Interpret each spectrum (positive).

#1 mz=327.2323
91.0548/8% "C7H7+" | 93.0694/8% "C7H9+" | 95.0861/8% "C7H11+" | 105.0697/9% "C8H9+" | 107.0850/18% "C8H11+" | 119.0852/12% "C9H11+" | 131.0853/9% "C10H11+" | 133.1012/10% "C10H13+"
135.1176/11% "C10H15+" | 143.0854/24% "C11H11+" | 145.1014/63% "C11H13+" | 147.1168/17% "C11H15+" | 157.1015/22% "C12H13+" | 159.1171/40% "C12H15+" | 160.1227/10% | 161.1315/8% "C12H17+"
171.1166/32% "C13H15+" | 173.1317/16% "C13H17+" | 185.1329/15% "C14H17+" | 199.1485/12% "C15H19+" | 213.1646/9% "C16H21+" | 217.1221/12% "C14H17O2+" | 219.1384/8% "C14H19O2+" | 239.1813/21%
253.1950/100% "C19H25+ loss of C3H6O2" | 254.2012/45% | 255.2033/8% | 327.2324/48% "C22H31O2+ precursor"
-> The ion is C22H31O2+. Confidence 0.99. Retention time: 4.9 min.

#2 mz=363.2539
105.0697/10% "C8H9+" | 107.0860/8% "C8H11+" | 119.0846/10% "C9H11+" | 131.0863/7% "C10H11+" | 133.1036/9% | 143.0856/20% "C11H11+" | 145.1013/24% "C11H13+" | 147.1162/13% "C11H15+"
157.1019/13% "C12H13+" | 159.1163/19% "C12H15+" | 171.1166/25% "C13H15+" | 172.1237/6% | 173.1324/7% "C13H17+" | 185.1321/12% "C14H17+" | 199.1475/11% "C15H19+" | 217.1241/13%
231.1372/6% | 239.1787/13% | 240.1862/6% | 245.1549/8% "C16H21O2+" | 253.1957/93% "C19H25+" | 254.2017/50% | 255.2060/11% | 281.2256/9%
301.1561/10% | 309.2230/6% "C22H29O+ loss of 3 H2O" | 327.2326/100% "C22H31O2+ loss of 2 H2O" | 328.2352/21%
-> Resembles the [M+H-H2O]+ spectrum of a known compound (CC(CCC(=O)O)C1C(O)CC2C3C(O)CC4CC(O)CCC4(C)C3CCC21C, m/z 391.2843); the precursor differs by -C2H4. Ion formula C22H35O4+. The link is tentative. Retention time: 4.9 min.

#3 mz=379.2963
81.0702/17% "C6H9+" | 123.1166/13% "C9H15+" | 129.0698/17% "C10H9+" | 135.0813/17% "C9H11O+" | 143.0850/14% "C11H11+" | 147.0802/49% "C10H11O+" | 151.0753/27% "C9H11O2+" | 157.1013/15% "C12H13+"
161.0964/27% "C11H13O+" | 163.0754/42% "C10H11O2+" | 171.1170/20% "C13H15+" | 175.0753/38% "C11H11O2+" | 175.1116/26% "C12H15O+" | 185.0958/17% "C13H13O+" | 185.1325/13% "C14H17+" | 189.0913/14% "C12H13O2+"
203.1067/19% "C13H15O2+" | 227.1790/22% | 245.1902/38% "C17H25O+" | 255.1748/22% | 273.1855/37% | 290.2114/13% "C18H28NO2+ loss of C4H11NO" | 341.2479/13% | 344.2593/100% "C22H34NO2+ loss of H2O + NH3"
345.2625/24% | 361.2855/91% "C22H37N2O2+ loss of H2O" | 362.2875/17% | 379.2963/13% "C22H39N2O3+ precursor"
-> Tentative composition C22H39N2O3+. Confidence 0.54. Retention time: 5.0 min.

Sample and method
Sample origin: Mus musculus
Instrument: maXis
Study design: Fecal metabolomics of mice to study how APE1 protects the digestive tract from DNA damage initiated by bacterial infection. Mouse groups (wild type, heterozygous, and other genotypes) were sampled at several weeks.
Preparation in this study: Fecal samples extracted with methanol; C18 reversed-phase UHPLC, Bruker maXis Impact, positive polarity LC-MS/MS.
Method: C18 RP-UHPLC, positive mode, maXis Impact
Extract: methanol
Material: feces
Title: SEED Mouse Fecal
Keywords: mouse, fecal, SEED
